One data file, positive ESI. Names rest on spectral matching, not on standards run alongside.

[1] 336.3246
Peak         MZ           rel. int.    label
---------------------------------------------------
1            336.324      43           precursor
2            319.299      82           C22H39O+ (loss of NH3)
3            301.287      49           C22H37+ (loss of H2O + NH3)
4            219.209      4            C16H27+
5            175.148      7            C13H19+
6            163.147      4            C12H19+
7            161.132      18           C12H17+
8            156.139      4            C9H18NO+
9            151.147      5            C11H19+
10           149.132      16           C11H17+
11           147.116      24           C11H15+
12           142.122      5            C8H16NO+
13           137.132      8            C10H17+
14           135.116      26           C10H15+
15           133.101      25           C10H13+
16           128.106      6            C7H14NO+
17           125.097      5
18           123.117      40           C9H15+
19           121.101      30           C9H13+
20           119.085      20           C9H11+
21           114.091      15           C6H12NO+
22           111.116      26           C8H15+
23           111.080      18           C7H11O+
24           109.101      72           C8H13+
25           107.085      25           C8H11+
26           105.069      15           C8H9+
27           100.075      15           C5H10NO+
28           97.101       47           C7H13+
29           97.065       17           C6H9O+
30           95.085       92           C7H11+
31           93.070       18           C7H9+
32           91.054       15           C7H7+
33           85.101       8            C6H13+
34           83.085       63           C6H11+
35           81.070       100          C6H9+
36           79.054       8            C6H7+
ID: The ion is C22H42NO+. RT = 706 s

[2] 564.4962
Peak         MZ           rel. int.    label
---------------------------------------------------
1            321.314      24           C22H41O+
2            244.190      88           C13H26NO3+
3            227.163      36           C13H23O3+
4            226.180      6            C13H24NO2+
5            209.153      100          C13H21O2+
6            191.142      19           C13H19O+
7            173.132      24           C13H17+
8            163.147      17           C12H19+
9            149.132      16           C11H17+
10           133.101      41           C10H13+
11           131.085      5            C10H11+
12           123.116      5            C9H15+
13           121.101      12           C9H13+
14           111.116      5            C8H15+
15           111.080      6            C7H11O+
16           109.101      15           C8H13+
17           107.085      13           C8H11+
18           97.101       8            C7H13+
19           95.085       32           C7H11+
20           93.070       5            C7H9+
21           91.054       6            C7H7+
22           83.086       22           C6H11+
23           81.070       33           C6H9+
ID: Tentative composition C35H66NO4+. RT = 697 s

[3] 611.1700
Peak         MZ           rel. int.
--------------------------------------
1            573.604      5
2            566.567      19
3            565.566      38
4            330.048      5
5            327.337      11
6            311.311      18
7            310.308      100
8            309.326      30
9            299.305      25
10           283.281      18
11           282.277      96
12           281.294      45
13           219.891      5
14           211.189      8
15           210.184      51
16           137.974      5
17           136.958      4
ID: No annotation. RT = 691 s

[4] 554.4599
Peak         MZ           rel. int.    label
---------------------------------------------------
1            537.434      11           C29H61O8+ (loss of NH3)
2            341.303      14
3            327.200      13           C14H31O8+
4            177.111      20
5            133.085      58
6            97.101       7            C7H13+
7            89.059       100
8            85.101       21           C6H13+
9            83.085       8            C6H11+
ID: Likely formula C29H60O8 ([M+NH4]+, ion C29H64NO8+). RT = 693 s.
Candidates for C29H60O8 [M+NH4]+, with the chance of each: 0.48 CCCCCCCCCCCCCCCOCCOCCOCCOCCOCCOCCOCCO; 0.52 something else

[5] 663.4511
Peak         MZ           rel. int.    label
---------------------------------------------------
1            663.453      49           precursor
2            607.389      68           C38H56O4P+ (loss of C4H8)
3            551.326      100          C34H48O4P+
4            495.264      54           C30H40O4P+
5            439.200      29           C26H32O4P+
6            383.141      17
7            345.160      11
8            289.098      5
ID: [M+H]+, C42H63O4P, CC(C)(C)c1ccc(OP(=O)(Oc2ccc(C(C)(C)C)cc2C(C)(C)C)Oc2ccc(C(C)(C)C)cc2C(C)(C)C)c(C(C)(C)C)c1, Tris(2,4-di-tert-butylphenyl)phosphate [level 2]. RT = 722 s

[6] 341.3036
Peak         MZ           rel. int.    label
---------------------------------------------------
1            341.305      100          precursor
2            123.116      6            C9H15+
3            111.117      4            C8H15+
4            109.101      17           C8H13+
5            97.101       8            C7H13+
6            95.085       29           C7H11+
7            85.101       26           C6H13+
8            85.052       3
9            83.085       8            C6H11+
10           81.070       8            C6H9+
ID: The ion is C21H41O3+. Class: Glycerolipids. RT = 697 s

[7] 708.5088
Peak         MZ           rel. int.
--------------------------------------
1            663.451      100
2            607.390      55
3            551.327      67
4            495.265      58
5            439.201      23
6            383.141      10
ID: No annotation. RT = 722 s

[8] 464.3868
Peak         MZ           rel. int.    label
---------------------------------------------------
1            464.387      92           precursor
2            181.100      28           C14H13+
3            166.077      5
4            120.080      12           C8H10N+
5            106.065      10           C7H8N+
6            91.054       100          C7H7+
ID: The ion is C32H50NO+. RT = 713 s

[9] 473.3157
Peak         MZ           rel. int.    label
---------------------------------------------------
1            473.316      7            precursor
2            417.253      32           C25H38O3P+ (loss of C4H8)
3            361.191      100          C21H30O3P+
4            305.128      51           C17H22O3P+
5            249.066      31           C13H14O3P+
ID: Likely formula C29H45O3P ([M+H]+, ion C29H46O3P+). RT = 711 s.
Candidates for C29H45O3P [M+H]+, with the chance of each: 0.25 CC(C)(C)c1ccc(OP(C)(=O)Oc2ccc(C(C)(C)C)cc2C(C)(C)C)c(C(C)(C)C)c1; 0.14 bis(2,4-ditert-butylphenyl) methyl phosphite, COP(Oc1ccc(C(C)(C)C)cc1C(C)(C)C)Oc1ccc(C(C)(C)C)cc1C(C)(C)C; 0.11 Cc1cc(C(C)(C)C)c(OP(O)Oc2ccc(C(C)(C)C)cc2C(C)(C)C)c(C(C)(C)C)c1; 0.50 something else

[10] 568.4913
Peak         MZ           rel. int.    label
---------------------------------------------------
1            341.304      100          C21H41O3+
2            313.272      82           C19H37O3+
3            238.215      15           C15H28NO+
4            210.184      11           C13H24NO+
5            123.116      5            C9H15+
6            109.101      9            C8H13+
7            97.101       7            C7H13+
8            95.085       19           C7H11+
9            85.101       11           C6H13+
10           83.085       8            C6H11+
11           81.070       10           C6H9+
ID: Likely formula C34H65NO5 ([M+H]+, ion C34H66NO5+). RT = 725 s

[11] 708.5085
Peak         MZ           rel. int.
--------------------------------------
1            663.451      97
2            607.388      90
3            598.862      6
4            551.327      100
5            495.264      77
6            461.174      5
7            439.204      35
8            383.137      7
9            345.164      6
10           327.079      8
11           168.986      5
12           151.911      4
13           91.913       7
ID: Unknown. RT = 727 s

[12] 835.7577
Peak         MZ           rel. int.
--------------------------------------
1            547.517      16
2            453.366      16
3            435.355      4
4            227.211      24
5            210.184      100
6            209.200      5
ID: Unknown. RT = 713 s

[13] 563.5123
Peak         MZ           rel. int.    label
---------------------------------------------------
1            243.206      19           C13H27N2O2+
2            226.179      100          C13H24NO2+
3            208.169      4            C13H22NO+
4            180.174      22           C12H22N+
5            163.147      9            C12H19+
6            121.101      4            C9H13+
7            95.085       5            C7H11+
8            81.070       6            C6H9+
ID: Tentative composition C35H67N2O3+. RT = 703 s.
Candidates for C35H66N2O3 [M+H]+, with the chance of each: 0.18 CCCCCCCCC=CCCCCCCCCCCCC(=O)NC(=O)CCCCCCCCCCCC(N)=O (in silico); 0.82 something else

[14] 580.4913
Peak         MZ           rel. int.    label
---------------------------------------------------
1            580.490      11           precursor
2            341.304      47           C21H41O3+
3            314.231      11           C17H32NO4+
4            240.195      100          C14H26NO2+
5            226.179      20           C13H24NO2+
6            222.185      44           C14H24NO+
7            180.174      15           C12H22N+
8            109.101      7            C8H13+
9            97.101       9            C7H13+
10           95.085       10           C7H11+
11           81.070       9            C6H9+
ID: The ion is C35H66NO5+. RT = 724 s

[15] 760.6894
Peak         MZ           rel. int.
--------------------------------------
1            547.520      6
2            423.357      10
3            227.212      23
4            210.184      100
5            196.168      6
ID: Unknown. RT = 729 s

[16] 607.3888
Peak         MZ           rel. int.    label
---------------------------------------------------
1            607.386      8            precursor
2            551.326      39           C34H48O4P+ (loss of C4H8)
3            495.264      100          C30H40O4P+
4            439.202      53           C26H32O4P+
5            383.140      45           C22H24O4P+
6            327.077      36           C18H16O4P+
ID: Likely formula C38H55O4P ([M+H]+, ion C38H56O4P+). RT = 726 s.
Candidates for C38H55O4P [M+H]+, with the chance of each: 0.15 CC(C)(C)c1ccc(OP(=O)(Oc2ccc(C(C)(C)C)cc2C(C)(C)C)Oc2ccc(C(C)(C)C)cc2C(C)(C)C)cc1 (in silico); 0.14 (2-tert-butylphenyl) bis(2,4-ditert-butylphenyl) phosphate, CC(C)(C)c1ccc(OP(=O)(Oc2ccccc2C(C)(C)C)Oc2ccc(C(C)(C)C)cc2C(C)(C)C)c(C(C)(C)C)c1; 0.71 something else

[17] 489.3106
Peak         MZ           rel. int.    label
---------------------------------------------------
1            489.310      5            precursor
2            433.248      33           C25H38O4P+ (loss of C4H8)
3            377.186      100          C21H30O4P+
4            321.124      57           C17H22O4P+
5            265.061      46           C13H14O4P+
ID: Likely formula C29H45O4P ([M+H]+, ion C29H46O4P+). RT = 715 s.
Candidates for C29H45O4P [M+H]+, with the chance of each: 0.30 bis(2,4-ditert-butylphenyl) methyl phosphate, COP(=O)(Oc1ccc(C(C)(C)C)cc1C(C)(C)C)Oc1ccc(C(C)(C)C)cc1C(C)(C)C; 0.08 Cc1cc(C(C)(C)C)c(OP(=O)(O)Oc2ccc(C(C)(C)C)cc2C(C)(C)C)c(C(C)(C)C)c1 (in silico); 0.62 something else

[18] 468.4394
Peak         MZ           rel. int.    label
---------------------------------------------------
1            228.195      54           C13H26NO2+
2            226.179      100          C13H24NO2+
3            193.158      21           C13H21O+
4            180.174      23           C12H22N+
5            175.147      40           C13H19+
6            163.147      15           C12H19+
7            147.116      4            C11H15+
8            133.101      9            C10H13+
9            119.085      9            C9H11+
10           109.101      17           C8H13+
11           107.085      4            C8H11+
12           97.101       17           C7H13+
13           95.085       28           C7H11+
14           83.086       17           C6H11+
15           81.070       16           C6H9+
ID: Tentative composition C29H58NO3+. RT = 723 s

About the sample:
Source given for the study: environmental samples
MS platform: Q Exactive
Sample: material: soil dissolved organic matter; extract: solid phase extraction (PPL), methanol; method: C18 reverse phase, positive mode, Q Exactive
Dataset: Soil DOM
MassIVE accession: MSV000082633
